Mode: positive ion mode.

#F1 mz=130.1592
57.0708 : 78 "C4H9+ (loss of C4H11N)"
69.0343 : 9
74.0972 : 52 "C4H12N+ (loss of C4H8)"
84.0451 : 9
84.0815 : 35
112.0761 : 26
130.1592 : 100 "precursor"
Call: Ion formula C8H20N+; adduct and structure open. Estimated probability 0.99. Collision energy 27.5.

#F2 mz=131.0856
56.9657 : 8
85.0847 : 9
91.0548 : 100 "C7H7+ (loss of C3H4)"
98.9761 : 4
103.0547 : 51 "C8H7+ (loss of C2H4)"
113.0795 : 7
115.0546 : 9 "C9H7+ (loss of CH4)"
116.0624 : 30 "C9H8+•"
129.0701 : 16
131.0856 : 91 "precursor"
Call: Ion formula C10H11+; adduct and structure open. Estimated probability 1.00. Collision energy 27.5.

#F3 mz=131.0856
85.0847 : 9
91.0548 : 100 "C7H7+ (loss of C3H4)"
103.0546 : 9 "C8H7+ (loss of C2H4)"
115.0547 : 6 "C9H7+ (loss of CH4)"
116.0624 : 22 "C9H8+•"
129.0701 : 15
131.0857 : 76 "precursor"
Call: Ion formula C10H11+; adduct and structure open. Likely class: Benzene and substituted derivatives. Estimated probability 1.00. Collision energy 27.5.

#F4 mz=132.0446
53.0395 : 5
95.0497 : 6
104.0499 : 74 "C7H6N+ (loss of CO)"
132.0446 : 100 "precursor"
Call: Ion formula C8H6NO+; adduct and structure open. Estimated probability 1.00. Collision energy 27.5.

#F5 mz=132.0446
53.0395 : 6
95.0497 : 7
104.0499 : 75 "C7H6N+ (loss of CO)"
132.0446 : 100 "precursor"
Call: Ion formula C8H6NO+; adduct and structure open. Estimated probability 1.00. Collision energy 27.5.

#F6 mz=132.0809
86.0970 : 3
91.0549 : 3 "C7H7+ (loss of C2H3N)"
104.0500 : 7 "C7H6N+ (loss of C2H4)"
105.0703 : 12 "C8H9+ (loss of HCN)"
115.0546 : 19 "C9H7+ (loss of NH3)"
117.0577 : 59 "C8H7N+•"
130.0653 : 7
132.0810 : 100 "precursor"
Call: Ion formula C9H10N+; adduct and structure open. Estimated probability 1.00. Collision energy 27.5.

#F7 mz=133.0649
79.0549 : 16 "C6H7+ (loss of C3H2O)"
91.0548 : 14 "C7H7+ (loss of C2H2O)"
103.0547 : 13 "C8H7+ (loss of CH2O)"
105.0703 : 100 "C8H9+ (loss of CO)"
115.0547 : 6 "C9H7+ (loss of H2O)"
118.0418 : 8
123.0794 : 5
133.0650 : 61 "precursor"
Call: C9H9O+; most likely C9H8O as [M+H]+. No structure assigned. Estimated probability 0.72. Collision energy 27.5.
Ranked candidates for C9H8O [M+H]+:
- 6-methyl-1-benzofuran, Cc1ccc2ccoc2c1: 0.04
- 4-Methylbenzofuran, Cc1cccc2occc12: 0.03
- 5-methyl-1-benzofuran, Cc1ccc2occc2c1: 0.03
- something else: 0.90

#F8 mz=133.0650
79.0549 : 13 "C6H7+ (loss of C3H2O)"
91.0548 : 19 "C7H7+ (loss of C2H2O)"
103.0547 : 9 "C8H7+ (loss of CH2O)"
105.0703 : 100 "C8H9+ (loss of CO)"
115.0545 : 6 "C9H7+ (loss of H2O)"
117.0702 : 4
118.0416 : 6
131.0858 : 6
133.0649 : 42 "precursor"
Call: C9H9O+; most likely C9H8O as [M+H]+. No structure assigned. Estimated probability 0.72. Collision energy 27.5.
Ranked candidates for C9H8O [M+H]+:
- 6-methyl-1-benzofuran, Cc1ccc2ccoc2c1: 0.04
- 4-Methylbenzofuran, Cc1cccc2occc12: 0.03
- 5-methyl-1-benzofuran, Cc1ccc2occc2c1: 0.03
- something else: 0.90

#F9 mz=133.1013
55.0552 : 3 "C4H7+ (loss of C6H6)"
79.0550 : 10 "C6H7+ (loss of C4H6)"
91.0548 : 26 "C7H7+ (loss of C3H6)"
93.0705 : 6 "C7H9+ (loss of C3H4)"
103.0546 : 5 "C8H7+ (loss of C2H6)"
105.0704 : 75 "C8H9+ (loss of C2H4)"
115.0546 : 9
117.0702 : 10 "C9H9+ (loss of CH4)"
118.0781 : 10 "C9H10+•"
131.0857 : 9
133.1013 : 100 "precursor"
Call: Ion formula C10H13+; adduct and structure open. Likely class: Benzene and substituted derivatives. Estimated probability 1.00. Collision energy 27.5.

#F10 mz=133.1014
55.0551 : 3 "C4H7+ (loss of C6H6)"
79.0550 : 10 "C6H7+ (loss of C4H6)"
91.0549 : 26 "C7H7+ (loss of C3H6)"
93.0705 : 7 "C7H9+ (loss of C3H4)"
103.0546 : 6 "C8H7+ (loss of C2H6)"
105.0704 : 73 "C8H9+ (loss of C2H4)"
115.0547 : 8
117.0702 : 9 "C9H9+ (loss of CH4)"
118.0781 : 11 "C9H10+•"
131.0858 : 9
133.1014 : 100 "precursor"
Call: Ion formula C10H13+; adduct and structure open. Estimated probability 1.00. Collision energy 27.5.

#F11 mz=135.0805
55.0187 : 15 "C3H3O+ (loss of C6H8)"
65.0394 : 11 "C5H5+ (loss of C4H6O)"
69.0343 : 15 "C4H5O+ (loss of C5H6)"
79.0549 : 63 "C6H7+ (loss of C3H4O)"
91.0548 : 100 "C7H7+ (loss of C2H4O)"
93.0705 : 25 "C7H9+ (loss of C2H2O)"
95.0497 : 9 "C6H7O+ (loss of C3H4)"
105.0703 : 36 "C8H9+ (loss of CH2O)"
107.0496 : 13 "C7H7O+ (loss of C2H4)"
107.0860 : 59 "C8H11+ (loss of CO)"
109.0652 : 12 "C7H9O+ (loss of C2H2)"
115.0546 : 26
117.0701 : 21 "C9H9+ (loss of H2O)"
135.0806 : 41 "precursor"
Call: Ion formula C9H11O+; adduct and structure open. Estimated probability 1.00. Collision energy 27.5.

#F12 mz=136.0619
91.0549 : 2
92.0250 : 1 "C4H2N3+ (loss of CH4N2)"
94.0406 : 4 "C4H4N3+ (loss of CH2N2)"
109.0512 : 1 "C4H5N4+ (loss of HCN)"
113.0088 : 1
119.0356 : 14 "C5H3N4+ (loss of NH3)"
131.0192 : 5
136.0619 : 100 "precursor"
Call: Ion formula C5H6N5+; adduct and structure open. Estimated probability 1.00. Collision energy 27.5.

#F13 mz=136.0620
67.0298 : 1 "C3H3N2+ (loss of C2H3N3)"
92.0250 : 1 "C4H2N3+ (loss of CH4N2)"
94.0406 : 4 "C4H4N3+ (loss of CH2N2)"
109.0514 : 1 "C4H5N4+ (loss of HCN)"
119.0356 : 13 "C5H3N4+ (loss of NH3)"
136.0620 : 100 "precursor"
Call: Ion formula C5H6N5+; adduct and structure open. Likely class: Imidazopyrimidines. Estimated probability 1.00. Collision energy 27.5.

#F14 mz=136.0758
58.0296 : 66 "C2H4NO+ (loss of C6H6)"
79.0550 : 13 "C6H7+ (loss of C2H3NO)"
81.0707 : 5 "C6H9+ (loss of C2HNO)"
91.0548 : 52 "C7H7+ (loss of CH3NO)"
93.0577 : 4
94.0415 : 7
108.0894 : 4
109.0110 : 6
118.0655 : 43 "C8H8N+ (loss of H2O)"
119.0355 : 6
119.0733 : 100 "C8H9N+•"
122.0364 : 10
136.0758 : 50 "precursor"
Call: Ion formula C8H10NO+; adduct and structure open. Estimated probability 1.00. Collision energy 27.5.

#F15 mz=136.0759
58.0296 : 68 "C2H4NO+ (loss of C6H6)"
67.0551 : 4 "C5H7+ (loss of C3H3NO)"
79.0550 : 13 "C6H7+ (loss of C2H3NO)"
81.0704 : 5 "C6H9+ (loss of C2HNO)"
91.0548 : 53 "C7H7+ (loss of CH3NO)"
94.0415 : 11 "C6H6O+•"
108.0893 : 4
109.0112 : 7
117.0575 : 5
118.0655 : 47 "C8H8N+ (loss of H2O)"
119.0356 : 12
119.0733 : 100 "C8H9N+•"
122.0367 : 12
136.0758 : 52 "precursor"
Call: Ion formula C8H10NO+; adduct and structure open. Estimated probability 1.00. Collision energy 27.5.

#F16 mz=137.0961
67.0551 : 72 "C5H7+ (loss of C4H6O)"
79.0549 : 24 "C6H7+ (loss of C3H6O)"
81.0706 : 42 "C6H9+ (loss of C3H4O)"
91.0548 : 48 "C7H7+ (loss of C2H6O)"
94.0419 : 48 "C6H6O+•"
95.0498 : 17 "C6H7O+ (loss of C3H6)"
95.0861 : 28 "C7H11+ (loss of C2H2O)"
107.0496 : 28 "C7H7O+ (loss of C2H6)"
109.0652 : 38 "C7H9O+ (loss of C2H4)"
109.1016 : 48 "C8H13+ (loss of CO)"
119.0859 : 18 "C9H11+ (loss of H2O)"
122.0365 : 55
122.0729 : 85 "C8H10O+•"
137.0961 : 100 "precursor"
Call: C9H13O+; most likely C9H12O as [M+H]+. No structure assigned. Estimated probability 0.96. Collision energy 27.5.
Ranked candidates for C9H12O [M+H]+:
- Mesitol, Cc1cc(C)c(O)c(C)c1: 0.40
- 2,4,4-trimethylcyclohexa-2,5-dien-1-one, CC1=CC(C)(C)C=CC1=O: 0.20
- 2,3,6-Trimethylphenol, Cc1ccc(C)c(O)c1C: 0.06
- 3,4,5-trimethylphenol, Cc1cc(O)cc(C)c1C: 0.05
- 2,3,5-trimethylphenol, Cc1cc(C)c(C)c(O)c1: 0.04
- something else: 0.25

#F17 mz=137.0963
67.0551 : 79 "C5H7+ (loss of C4H6O)"
79.0550 : 14 "C6H7+ (loss of C3H6O)"
81.0706 : 32 "C6H9+ (loss of C3H4O)"
91.0548 : 38 "C7H7+ (loss of C2H6O)"
94.0420 : 15 "C6H6O+•"
95.0498 : 16 "C6H7O+ (loss of C3H6)"
95.0861 : 15 "C7H11+ (loss of C2H2O)"
107.0496 : 28 "C7H7O+ (loss of C2H6)"
109.0653 : 47 "C7H9O+ (loss of C2H4)"
109.1016 : 58 "C8H13+ (loss of CO)"
119.0859 : 22 "C9H11+ (loss of H2O)"
122.0366 : 21
122.0729 : 95 "C8H10O+•"
137.0962 : 100 "precursor"
Call: C9H13O+; most likely C9H12O as [M+H]+. No structure assigned. Estimated probability 0.96. Collision energy 27.5.
Ranked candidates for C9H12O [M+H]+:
- Mesitol, Cc1cc(C)c(O)c(C)c1: 0.40
- 2,4,4-trimethylcyclohexa-2,5-dien-1-one, CC1=CC(C)(C)C=CC1=O: 0.20
- 2,3,6-Trimethylphenol, Cc1ccc(C)c(O)c1C: 0.06
- 3,4,5-trimethylphenol, Cc1cc(O)cc(C)c1C: 0.05
- 2,3,5-trimethylphenol, Cc1cc(C)c(C)c(O)c1: 0.04
- something else: 0.25

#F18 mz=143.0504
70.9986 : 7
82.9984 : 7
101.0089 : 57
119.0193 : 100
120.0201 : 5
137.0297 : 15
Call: No annotation. Collision energy 27.5.

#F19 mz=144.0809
71.0499 : 2
84.0815 : 1
85.0291 : 2
89.0392 : 4 "C7H5+ (loss of C3H5N)"
91.0548 : 3 "C7H7+ (loss of C3H3N)"
98.0607 : 2
99.0446 : 4
103.0547 : 3 "C8H7+ (loss of C2H3N)"
115.0546 : 8 "C9H7+ (loss of CH3N)"
117.0702 : 22 "C9H9+ (loss of HCN)"
118.0654 : 2 "C8H8N+ (loss of C2H2)"
128.0499 : 2 "C9H6N+ (loss of CH4)"
139.0183 : 2
144.0808 : 100 "precursor"
Call: Ion formula C10H10N+; adduct and structure open. Estimated probability 1.00. Collision energy 27.5.

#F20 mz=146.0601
91.0548 : 28 "C7H7+ (loss of C2HNO)"
117.0578 : 6
118.0654 : 100 "C8H8N+ (loss of CO)"
128.0500 : 4 "C9H6N+ (loss of H2O)"
146.0601 : 21 "precursor"
Call: Ion formula C9H8NO+; adduct and structure open. Estimated probability 1.00. Collision energy 27.5.

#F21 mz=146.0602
91.0548 : 33 "C7H7+ (loss of C2HNO)"
117.0576 : 4
118.0655 : 100 "C8H8N+ (loss of CO)"
119.0496 : 5 "C8H7O+ (loss of HCN)"
146.0601 : 11 "precursor"
Call: Ion formula C9H8NO+; adduct and structure open. Estimated probability 1.00. Collision energy 27.5.

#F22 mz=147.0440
65.0394 : 12 "C5H5+ (loss of C4H2O2)"
91.0548 : 100 "C7H7+ (loss of C2O2)"
105.0702 : 7
119.0494 : 89 "C8H7O+ (loss of CO)"
119.0858 : 7
147.0441 : 33 "precursor"
Call: Ion formula C9H7O2+; adduct and structure open. Estimated probability 1.00. Collision energy 27.5.

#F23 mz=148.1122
56.9657 : 3
65.0395 : 6 "C5H5+ (loss of C5H9N)"
79.0549 : 4 "C6H7+ (loss of C4H7N)"
84.0451 : 5
91.0548 : 3 "C7H7+ (loss of C3H7N)"
92.0582 : 2
93.0705 : 4 "C7H9+ (loss of C3H5N)"
103.0548 : 11 "C8H7+ (loss of C2H7N)"
118.0655 : 6 "C8H8N+ (loss of C2H6)"
120.0811 : 3 "C8H10N+ (loss of C2H4)"
121.0287 : 6
132.0809 : 7 "C9H10N+ (loss of CH4)"
133.0888 : 18
148.1121 : 100 "precursor"
Call: Ion formula C10H14N+; adduct and structure open. Estimated probability 0.99. Collision energy 27.5.
Ranked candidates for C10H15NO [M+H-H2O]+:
- Ubine, CN(C)CC(O)c1ccccc1: 0.18
- something else: 0.82

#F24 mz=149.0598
65.0394 : 97 "C5H5+ (loss of C4H4O2)"
78.0471 : 26 "C6H6+•"
79.0550 : 27 "C6H7+ (loss of C3H2O2)"
91.0549 : 75 "C7H7+ (loss of C2H2O2)"
93.0342 : 24 "C6H5O+ (loss of C3H4O)"
93.0705 : 48 "C7H9+ (loss of C2O2)"
105.0704 : 29 "C8H9+ (loss of CO2)"
106.0417 : 53 "C7H6O+•"
121.0287 : 100 "C7H5O2+ (loss of C2H4)"
121.0398 : 28
121.0650 : 51 "C8H9O+ (loss of CO)"
121.1014 : 23
134.0362 : 20 "C8H6O2+•"
149.0599 : 40 "precursor"
Call: Ion formula C9H9O2+; adduct and structure open. Estimated probability 1.00. Collision energy 27.5.

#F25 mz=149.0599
56.9657 : 7
65.0395 : 51 "C5H5+ (loss of C4H4O2)"
79.0550 : 45 "C6H7+ (loss of C3H2O2)"
91.0548 : 18 "C7H7+ (loss of C2H2O2)"
93.0341 : 12 "C6H5O+ (loss of C3H4O)"
93.0706 : 36 "C7H9+ (loss of C2O2)"
95.0498 : 7 "C6H7O+ (loss of C3H2O)"
103.0548 : 100 "C8H7+ (loss of CH2O2)"
107.0497 : 27 "C7H7O+ (loss of C2H2O)"
111.0447 : 9 "C6H7O2+ (loss of C3H2)"
121.0288 : 56 "C7H5O2+ (loss of C2H4)"
121.0399 : 18
121.0651 : 16 "C8H9O+ (loss of CO)"
149.0598 : 9 "precursor"
Call: Ion formula C9H9O2+; adduct and structure open. Estimated probability 1.00. Collision energy 27.5.

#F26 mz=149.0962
65.0395 : 8 "C5H5+ (loss of C5H8O)"
79.0549 : 23 "C6H7+ (loss of C4H6O)"
91.0549 : 40 "C7H7+ (loss of C3H6O)"
93.0706 : 37 "C7H9+ (loss of C3H4O)"
103.0546 : 8 "C8H7+ (loss of C2H6O)"
105.0704 : 38 "C8H9+ (loss of C2H4O)"
115.0546 : 5 "C9H7+ (loss of CH6O)"
116.0625 : 13 "C9H8+•"
119.0857 : 7 "C9H11+ (loss of CH2O)"
121.0288 : 8
121.0651 : 9 "C8H9O+ (loss of C2H4)"
121.1016 : 34 "C9H13+ (loss of CO)"
131.0858 : 11 "C10H11+ (loss of H2O)"
149.0963 : 100 "precursor"
Call: Ion formula C10H13O+; adduct and structure open. Estimated probability 1.00. Collision energy 27.5.

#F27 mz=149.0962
53.0394 : 6 "C4H5+ (loss of C6H8O)"
65.0394 : 24 "C5H5+ (loss of C5H8O)"
79.0550 : 25 "C6H7+ (loss of C4H6O)"
91.0549 : 27 "C7H7+ (loss of C3H6O)"
93.0340 : 5 "C6H5O+ (loss of C4H8)"
93.0705 : 43 "C7H9+ (loss of C3H4O)"
103.0546 : 9 "C8H7+ (loss of C2H6O)"
105.0703 : 35 "C8H9+ (loss of C2H4O)"
106.0781 : 5 "C8H10+•"
119.0856 : 7 "C9H11+ (loss of CH2O)"
121.0287 : 24
121.0398 : 9
121.1015 : 26 "C9H13+ (loss of CO)"
149.0962 : 100 "precursor"
Call: Ion formula C10H13O+; adduct and structure open. Estimated probability 1.00. Collision energy 27.5.

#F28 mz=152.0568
56.9656 : 2
92.0501 : 6
109.0513 : 3 "C4H5N4+ (loss of HNCO)"
110.0353 : 16 "C4H4N3O+ (loss of CH2N2)"
110.0605 : 7
110.9759 : 1
119.0193 : 1
122.0604 : 2
128.0456 : 5
128.9861 : 1
134.0467 : 1 "C5H4N5+ (loss of H2O)"
135.0303 : 18 "C5H3N4O+ (loss of NH3)"
147.0139 : 4
152.0569 : 100 "precursor"
Call: Ion formula C5H6N5O+; adduct and structure open. Estimated probability 1.00. Collision energy 27.5.

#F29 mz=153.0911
55.0551 : 30 "C4H7+ (loss of C5H6O2)"
67.0551 : 19 "C5H7+ (loss of C4H6O2)"
69.0343 : 28 "C4H5O+ (loss of C5H8O)"
79.0550 : 32 "C6H7+ (loss of C3H6O2)"
81.0706 : 19 "C6H9+ (loss of C3H4O2)"
83.0499 : 65 "C5H7O+ (loss of C4H6O)"
91.0548 : 35 "C7H7+ (loss of C2H6O2)"
93.0705 : 40 "C7H9+ (loss of C2H4O2)"
95.0498 : 28 "C6H7O+ (loss of C3H6O)"
107.0860 : 88 "C8H11+ (loss of CH2O2)"
111.0445 : 19 "C6H7O2+ (loss of C3H6)"
111.0808 : 100 "C7H11O+ (loss of C2H2O)"
125.0964 : 60 "C8H13O+ (loss of CO)"
153.0912 : 29 "precursor"
Call: Ion formula C9H13O2+; adduct and structure open. Estimated probability 0.99. Collision energy 27.5.

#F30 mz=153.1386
55.0551 : 7 "C4H7+ (loss of C5H10N2)"
58.0660 : 13 "C3H8N+ (loss of C6H9N)"
79.0549 : 8 "C6H7+ (loss of C3H10N2)"
81.0706 : 13 "C6H9+ (loss of C3H8N2)"
93.0704 : 7 "C7H9+ (loss of C2H8N2)"
95.0497 : 33
96.0813 : 10 "C6H10N+ (loss of C3H7N)"
107.0859 : 9 "C8H11+ (loss of CH6N2)"
108.0812 : 26 "C7H10N+ (loss of C2H7N)"
110.0968 : 100 "C7H12N+ (loss of C2H5N)"
111.0444 : 9
136.0758 : 7
136.1121 : 19 "C9H14N+ (loss of NH3)"
153.1389 : 7 "precursor"
Call: Ion formula C9H17N2+; adduct and structure open. Estimated probability 1.00. Collision energy 27.5.

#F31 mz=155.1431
55.0551 : 7 "C4H7+"
57.0708 : 100 "C4H9+ (loss of C6H10O)"
67.0551 : 12 "C5H7+ (loss of C5H12O)"
72.9379 : 33
81.0706 : 19 "C6H9+ (loss of C4H10O)"
85.0655 : 28 "C5H9O+ (loss of C5H10)"
90.9483 : 7
95.0497 : 15
95.0861 : 12 "C7H11+ (loss of C3H8O)"
98.0969 : 17
113.9640 : 18
131.9744 : 9
140.0470 : 7
150.9690 : 6
Call: C10H19O+; most likely C10H18O as [M+H]+. No structure assigned. Estimated probability 0.96. Collision energy 27.5.

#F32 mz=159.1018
56.9657 : 14
57.0344 : 47 "C3H5O+"
57.0708 : 100 "C4H9+"
85.0655 : 49 "C5H9O+ (loss of C3H6O2)"
98.9759 : 35
103.0759 : 28 "C5H11O2+ (loss of C3H4O)"
116.9863 : 29
130.0656 : 8
131.0861 : 16
132.0812 : 8
134.9966 : 14
141.0184 : 13
144.0934 : 11
159.1021 : 25 "precursor"
Call: Ion formula C8H15O3+; adduct and structure open. Estimated probability 1.00. Collision energy 27.5.

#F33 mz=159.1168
67.0550 : 4 "C5H7+ (loss of C7H8)"
79.0550 : 3 "C6H7+ (loss of C6H8)"
91.0549 : 16 "C7H7+ (loss of C5H8)"
105.0704 : 18 "C8H9+ (loss of C4H6)"
115.0547 : 5 "C9H7+ (loss of C3H8)"
117.0702 : 42 "C9H9+ (loss of C3H6)"
119.0859 : 7 "C9H11+ (loss of C3H4)"
129.0702 : 12 "C10H9+ (loss of C2H6)"
130.0780 : 11 "C10H10+•"
131.0858 : 69 "C10H11+ (loss of C2H4)"
141.0184 : 5
144.0935 : 14 "C11H12+•"
157.1016 : 3
159.1170 : 100 "precursor"
Call: Ion formula C12H15+; adduct and structure open. Estimated probability 1.00. Collision energy 27.5.

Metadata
Study organism: Phyllostachys edulis
Instrument: Q Exactive
Study: Reference metabolome of Phyllostachys edulis, several tissues, redundant spectra removed
